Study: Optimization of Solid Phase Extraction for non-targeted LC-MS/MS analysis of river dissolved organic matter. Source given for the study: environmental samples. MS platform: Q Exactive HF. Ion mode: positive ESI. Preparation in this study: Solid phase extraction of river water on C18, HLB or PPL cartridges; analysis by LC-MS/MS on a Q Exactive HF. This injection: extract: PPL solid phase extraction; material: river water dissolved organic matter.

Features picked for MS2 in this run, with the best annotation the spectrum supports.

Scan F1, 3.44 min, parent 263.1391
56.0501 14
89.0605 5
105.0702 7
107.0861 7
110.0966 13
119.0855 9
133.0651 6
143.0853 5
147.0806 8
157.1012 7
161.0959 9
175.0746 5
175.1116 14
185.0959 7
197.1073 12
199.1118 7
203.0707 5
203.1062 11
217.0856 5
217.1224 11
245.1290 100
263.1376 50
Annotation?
No confident match or formula.

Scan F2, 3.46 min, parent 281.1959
59.0498 32 C3H7O+
85.0651 2
87.0447 5 C4H7O2+
89.0602 100 C4H9O2+
103.0758 4
107.0708 3
147.1017 5 C7H15O3+
266.9985 3
Best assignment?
Ion C13H29O6+, likely [M+H]+ of C13H28O6; structure open. Likely class: Organooxygen compounds. Confidence 0.92.
Structure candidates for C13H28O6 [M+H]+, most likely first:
CC(O)COC(C)COC(C)COCCOCCO (in silico) 0.06
CC(CO)OCC(C)OCC(C)OCCOCCO (in silico) 0.06
OCCCOCCCOCCCOCCOCCO (in silico) 0.03
none of these 0.85

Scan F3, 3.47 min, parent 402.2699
57.0706 8 C4H9+
59.0498 100 C3H7O+
74.0970 46
79.9558 4
87.0443 9 C4H7O2+
89.0601 96 C4H9O2+
103.0758 87 C5H11O2+
133.0859 45 C6H13O3+
147.1015 17 C7H15O3+
149.0964 6 C10H13O+
177.1118 6 C8H17O4+
189.0902 5
303.3334 7
What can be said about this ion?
Composition C17H40NO9+; not identified further. Likely class: Organooxygen compounds. Confidence 0.97.

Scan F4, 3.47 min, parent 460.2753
59.0497 6 C3H7O+
73.0289 14 C3H5O2+
74.0971 35
87.0447 9 C4H7O2+
89.0601 22 C4H9O2+
99.0446 100 C5H7O2+
101.0603 7 C5H9O2+
103.0395 11 C4H7O3+
117.0548 20 C5H9O3+
133.0859 9 C6H13O3+
Best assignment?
Composition C19H42NO11+; not identified further. Confidence 0.92.

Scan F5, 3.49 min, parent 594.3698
57.0341 4
59.0499 3
87.0446 12 C4H7O2+
89.0602 100 C4H9O2+
101.0600 9 C5H9O2+
133.0859 65 C6H13O3+
145.0860 7 C7H13O3+
177.1119 12 C8H17O4+
189.1120 3
What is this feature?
Ion C25H56NO14+, likely [M+NH4]+ of C25H52O14; structure open. Likely class: Glycerolipids. Confidence 0.97.
Structure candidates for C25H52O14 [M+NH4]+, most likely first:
OCCOCCOCCOCCOCCOCCOCC(O)COCCOCCOCCOCCOCCO (in silico) 0.07
OCCOCCOCCOCCOCCOCCOCCOCCOCCOCCOCCOCC(O)CO (in silico) 0.05
COC(O)COCCOCCOCCOCCOCCOCCOCCOCCOCCOCCOCCO 0.04
OCCOCCOCCOCCOCCOCCOCCOCC(O)COCCOCCOCCOCCO (in silico) 0.03
none of these 0.81

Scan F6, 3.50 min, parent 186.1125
55.0549 5 C4H7+
69.0341 2
83.0861 16 C6H11+
126.0915 100 C7H12NO+
186.1123 23 C9H16NO3+ (precursor)
Best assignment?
Composition C9H16NO3+; not identified further. Confidence 0.99.

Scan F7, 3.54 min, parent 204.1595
56.0502 16 C3H6N+
70.0658 18 C4H8N+
71.0861 16 C5H11+
88.0762 91 C4H10NO+
99.0812 7 C6H11O+
106.0866 100 C4H12NO2+
121.0652 9
143.1068 39 C8H15O2+
176.0707 32
176.1071 6
186.0904 8
186.1492 7 C10H20NO2+
187.0750 5
What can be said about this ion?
Ion C10H22NO3+, likely [M+H]+ of C10H21NO3; structure open. Likely class: Fatty Acyls. Confidence 0.95.
Structure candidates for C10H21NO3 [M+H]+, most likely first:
N,N-bis(2-hydroxyethyl)hexanamide, CCCCCC(=O)N(CCO)CCO 0.51
none of these 0.49

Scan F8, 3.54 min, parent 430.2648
69.0342 3
73.0290 3
74.0970 12
87.0446 27 C4H7O2+
89.0602 100 C4H9O2+
103.0397 7 C4H7O3+
107.0705 2
113.0600 35 C6H9O2+
131.0707 4 C6H11O3+
133.0859 47 C6H13O3+
159.0652 3
177.1115 7 C8H17O4+
187.1116 4
216.1235 4
395.2242 2
Which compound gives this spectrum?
Ion C18H40NO10+, likely [M+NH4]+ of C18H36O10; structure open. Likely class: Organooxygen compounds. Confidence 0.94.
Structure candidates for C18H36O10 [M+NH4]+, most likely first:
COC(=O)CCOCCOCCOCCOCCOCCOCCOCCO 0.10
O=C(O)CCCOCCOCCOCCOCCOCCOCCOCCO (in silico) 0.06
CC(=O)C(O)COCCOCCOCCOCCOCCOCCOCCO (in silico) 0.03
none of these 0.81

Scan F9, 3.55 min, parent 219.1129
91.0547 47 C7H7+
103.0392 14
105.0701 4
106.0654 18 C7H8N+
117.0702 16 C9H9+
119.0857 60 C9H11+
131.0853 6 C10H11+
134.0959 5 C9H12N+
135.0803 4
145.0647 5 C10H9O+
145.1018 6 C11H13+
149.0957 4
159.0800 4 C11H11O+
159.1165 4
161.0958 3
162.0913 100 C10H12NO+
173.0969 7
174.0909 3
177.0898 3
191.1066 3
201.1261 3
219.1126 7 C12H15N2O2+ (precursor)
Annotation?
Composition C12H15N2O2+; not identified further. Confidence 0.94.
Structure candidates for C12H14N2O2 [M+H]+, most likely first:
Primidone, CCC1(c2ccccc2)C(O)=NCN=C1O 0.26
none of these 0.74

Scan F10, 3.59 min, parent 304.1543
74.0970 3
82.0657 19 C5H8N+
94.0658 3
94.0737 3
95.0489 3
105.0336 10 C7H5O+ benzoyl
119.0492 4 C8H7O+
122.0962 4 C8H12N+
150.0909 7 C9H12NO+
182.1176 100 C10H16NO2+ from *C1CC2CCC(C1C(=O)OC)N2C
189.0884 3
218.0770 3
226.8944 4
240.1067 4
240.1746 4
250.1048 3
258.1157 3
286.1100 5
286.1462 3
304.1541 47 C17H22NO4+ (precursor)
Annotation?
[M+H]+ of Cocaine (C17H21NO4); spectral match. COC(=O)C1C(OC(=O)c2ccccc2)CC2CCC1N2C. Compound class: Benzene and substituted derivatives.

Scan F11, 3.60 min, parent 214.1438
55.0549 20 C4H7+
83.0860 68 C6H11+
120.0444 3
126.0915 100 C7H12NO+
178.1221 2
196.1333 19 C11H18NO2+
214.1428 8 C11H20NO3+ (precursor)
Best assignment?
Composition C11H20NO3+; not identified further. Confidence 1.00.

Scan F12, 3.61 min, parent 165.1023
92.0499 15 C6H6N+
93.0577 100 C6H7N+•
108.0686 8
119.0855 4
123.0808 3
123.0920 14 C7H11N2+
141.9789 3
165.1028 10 C9H13N2O+ (precursor)
Annotation?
Ion C9H13N2O+, likely [M+H]+ of C9H12N2O; structure open. Likely class: Benzene and substituted derivatives. Confidence 1.00.
Structure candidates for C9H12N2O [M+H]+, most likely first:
N-methyl-N'-phenylacetohydrazide, CC(=O)N(C)Nc1ccccc1 0.48
none of these 0.52
